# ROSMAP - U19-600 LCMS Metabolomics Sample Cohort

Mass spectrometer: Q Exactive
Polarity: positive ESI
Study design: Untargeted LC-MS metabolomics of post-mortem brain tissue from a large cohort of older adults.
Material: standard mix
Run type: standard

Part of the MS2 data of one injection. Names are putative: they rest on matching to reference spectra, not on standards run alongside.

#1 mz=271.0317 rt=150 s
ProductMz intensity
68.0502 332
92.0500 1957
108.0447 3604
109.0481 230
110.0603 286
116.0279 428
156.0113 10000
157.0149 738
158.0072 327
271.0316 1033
Fragment formulas: 156.0113 C6H6NO2S+, 116.0279 C3H6N3S+, 108.0447 C6H6NO+, 92.0500 C6H6N+. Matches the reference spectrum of sulfamethizole. Formula C9H10N4O2S2, ion [M+H]+, structure c1cc(S(=O)(=O)Nc2nnc(C)s2)ccc1N. Compound class: Benzene and substituted derivatives.

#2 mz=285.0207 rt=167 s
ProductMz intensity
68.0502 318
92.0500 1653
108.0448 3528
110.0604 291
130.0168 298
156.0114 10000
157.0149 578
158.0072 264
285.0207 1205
Peaks explained: 156.0114 C6H6NO2S+, 108.0448 C6H6NO+, 92.0500 C6H6N+. Sulfachloropyridazine, Nc1ccc(S(=O)(=O)Nc2ccc(Cl)nn2)cc1; C10H9ClN4O2S, [M+H]+. No standard was run. Likely class: Benzene and substituted derivatives. Confidence 0.91.
Candidates for C10H9ClN4O2S [M+H]+, with the chance of each: 0.91 Sulfachloropyridazine, Nc1ccc(S(=O)(=O)Nc2ccc(Cl)nn2)cc1; 0.04 Sulfaclozine, Nc1ccc(S(=O)(=O)Nc2cncc(Cl)n2)cc1; 0.05 not listed

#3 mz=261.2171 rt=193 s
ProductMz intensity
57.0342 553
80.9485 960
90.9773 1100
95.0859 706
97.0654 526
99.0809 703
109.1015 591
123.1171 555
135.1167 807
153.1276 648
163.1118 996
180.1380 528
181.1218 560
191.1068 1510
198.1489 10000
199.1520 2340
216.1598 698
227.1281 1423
Composition C13H29N2O3+; not identified further. Another ion of the same compound would help confirm this. Confidence 0.91.

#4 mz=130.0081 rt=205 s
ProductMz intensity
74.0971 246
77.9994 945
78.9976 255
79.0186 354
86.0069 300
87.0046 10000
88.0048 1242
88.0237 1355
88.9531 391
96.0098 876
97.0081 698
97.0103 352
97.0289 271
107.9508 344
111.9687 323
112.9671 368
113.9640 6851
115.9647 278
Unknown.

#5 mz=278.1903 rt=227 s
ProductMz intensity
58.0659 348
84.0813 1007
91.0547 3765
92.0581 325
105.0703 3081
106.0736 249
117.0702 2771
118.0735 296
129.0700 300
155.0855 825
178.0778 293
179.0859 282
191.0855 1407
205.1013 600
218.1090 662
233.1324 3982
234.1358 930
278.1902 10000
Peaks explained: 233.1324 C18H17+, 91.0547 C7H7+. Composition C20H24N+; not identified further. Likely class: Dibenzocycloheptenes. Confidence 1.00.

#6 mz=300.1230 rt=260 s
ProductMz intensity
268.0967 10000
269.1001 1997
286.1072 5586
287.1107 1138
Fragments: 286.1072 C16H16NO4+, 268.0967 C16H14NO3+. Likely formula C17H17NO4 ([M+H]+, ion C17H18NO4+). Likely class: Coumarins and derivatives. Confidence 0.97.
Candidates for C17H17NO4 [M+H]+, with the chance of each: 0.20 COC(=O)c1cc2cc3c4c(c2oc1=O)CCCN4CCC3 (in silico); 0.80 not listed

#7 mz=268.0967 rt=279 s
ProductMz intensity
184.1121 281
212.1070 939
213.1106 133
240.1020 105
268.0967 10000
Assigned ions: 212.1070 C14H14NO+, 184.1121 C13H14N+. Composition C16H14NO3+; not identified further. Likely class: Coumarins and derivatives. Confidence 0.99.
Candidates for C16H15NO4 [M+H-H2O]+, with the chance of each: 0.30 Coumarin 343, O=C(O)c1cc2cc3c4c(c2oc1=O)CCCN4CCC3; 0.70 not listed

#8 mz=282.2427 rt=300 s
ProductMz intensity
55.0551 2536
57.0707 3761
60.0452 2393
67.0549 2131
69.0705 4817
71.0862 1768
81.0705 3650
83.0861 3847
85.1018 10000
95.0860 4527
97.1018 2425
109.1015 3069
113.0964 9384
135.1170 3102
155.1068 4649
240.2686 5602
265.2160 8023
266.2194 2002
Fragments: 265.2160 C17H29O2+, 113.0964 C7H13O+, 85.1018 C6H13+. Composition C17H32NO2+; not identified further. Confidence 0.97.

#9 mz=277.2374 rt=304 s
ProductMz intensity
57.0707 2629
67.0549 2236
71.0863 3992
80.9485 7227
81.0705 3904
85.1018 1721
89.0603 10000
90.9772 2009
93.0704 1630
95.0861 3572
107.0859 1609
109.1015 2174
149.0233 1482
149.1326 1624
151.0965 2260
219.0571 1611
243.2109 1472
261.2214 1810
Fragments: 95.0861 C7H11+, 81.0705 C6H9+, 71.0863 C5H11+, 57.0707 C4H9+. Likely formula C15H32O4 ([M+H]+, ion C15H33O4+). Confidence 0.97.
Candidates for C15H32O4 [M+H]+, with the chance of each: 0.27 2-[2-(2-nonoxyethoxy)ethoxy]ethanol, CCCCCCCCCOCCOCCOCCO; 0.73 not listed

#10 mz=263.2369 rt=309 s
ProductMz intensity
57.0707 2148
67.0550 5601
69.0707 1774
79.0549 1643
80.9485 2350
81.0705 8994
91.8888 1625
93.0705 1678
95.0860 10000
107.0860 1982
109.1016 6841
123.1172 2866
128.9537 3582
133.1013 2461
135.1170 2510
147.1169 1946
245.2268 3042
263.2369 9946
Main product ions: 109.1016 C8H13+, 95.0860 C7H11+, 81.0705 C6H9+, 67.0550 C5H7+. Composition C18H31O+; not identified further. Likely class: Fatty Acyls. Confidence 1.00.

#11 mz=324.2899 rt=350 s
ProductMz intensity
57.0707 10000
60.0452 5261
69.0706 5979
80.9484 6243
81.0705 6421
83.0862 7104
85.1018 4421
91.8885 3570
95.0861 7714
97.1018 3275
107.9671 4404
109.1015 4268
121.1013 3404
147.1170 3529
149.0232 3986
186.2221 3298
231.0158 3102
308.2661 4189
Assigned ions: 95.0861 C7H11+, 85.1018 C6H13+, 83.0862 C6H11+, 81.0705 C6H9+, 69.0706 C5H9+, 57.0707 C4H9+. Composition C20H38NO2+; not identified further. Confidence 1.00.

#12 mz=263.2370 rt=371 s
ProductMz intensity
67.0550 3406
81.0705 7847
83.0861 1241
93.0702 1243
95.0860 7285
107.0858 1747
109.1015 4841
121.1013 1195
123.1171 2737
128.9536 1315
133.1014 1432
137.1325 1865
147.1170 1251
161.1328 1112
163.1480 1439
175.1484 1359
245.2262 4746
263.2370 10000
Main product ions: 245.2262 C18H29+, 123.1171 C9H15+, 109.1015 C8H13+, 95.0860 C7H11+, 81.0705 C6H9+, 67.0550 C5H7+. Composition C18H31O+; not identified further. Likely class: Fatty Acyls. Confidence 1.00.

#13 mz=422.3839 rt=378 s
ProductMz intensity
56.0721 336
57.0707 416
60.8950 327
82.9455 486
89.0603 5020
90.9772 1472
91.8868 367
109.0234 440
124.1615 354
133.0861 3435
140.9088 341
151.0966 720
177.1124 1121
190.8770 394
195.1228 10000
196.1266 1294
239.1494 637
Likely formula C23H48O5 ([M+NH4]+, ion C23H52NO5+). Confidence 0.90.
Candidates for C23H48O5 [M+NH4]+, with the chance of each: 0.48 2-[2-[2-(2-pentadecoxyethoxy)ethoxy]ethoxy]ethanol, CCCCCCCCCCCCCCCOCCOCCOCCOCCO; 0.52 not listed

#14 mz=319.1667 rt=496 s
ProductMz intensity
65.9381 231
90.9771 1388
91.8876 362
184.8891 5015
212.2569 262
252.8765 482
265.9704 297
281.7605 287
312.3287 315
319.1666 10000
Unknown.

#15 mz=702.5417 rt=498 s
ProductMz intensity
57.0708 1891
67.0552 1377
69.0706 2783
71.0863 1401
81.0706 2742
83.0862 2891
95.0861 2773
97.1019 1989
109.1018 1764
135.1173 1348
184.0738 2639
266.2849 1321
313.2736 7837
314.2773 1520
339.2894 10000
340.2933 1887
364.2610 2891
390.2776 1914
Assigned ions: 339.2894 C21H39O3+, 184.0738 C5H15NO4P+, 95.0861 C7H11+, 83.0862 C6H11+, 81.0706 C6H9+, 69.0706 C5H9+. Composition C39H77NO7P+; not identified further. Likely class: Glycerophospholipids. Confidence 1.00.

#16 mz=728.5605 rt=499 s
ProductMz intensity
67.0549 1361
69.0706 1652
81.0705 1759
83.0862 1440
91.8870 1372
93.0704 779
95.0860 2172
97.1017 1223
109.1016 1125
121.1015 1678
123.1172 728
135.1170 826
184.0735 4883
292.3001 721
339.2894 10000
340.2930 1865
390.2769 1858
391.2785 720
Fragment formulas: 339.2894 C21H39O3+, 184.0735 C5H15NO4P+. Composition C41H79NO7P+; not identified further. Likely class: Glycerophospholipids. Confidence 1.00.
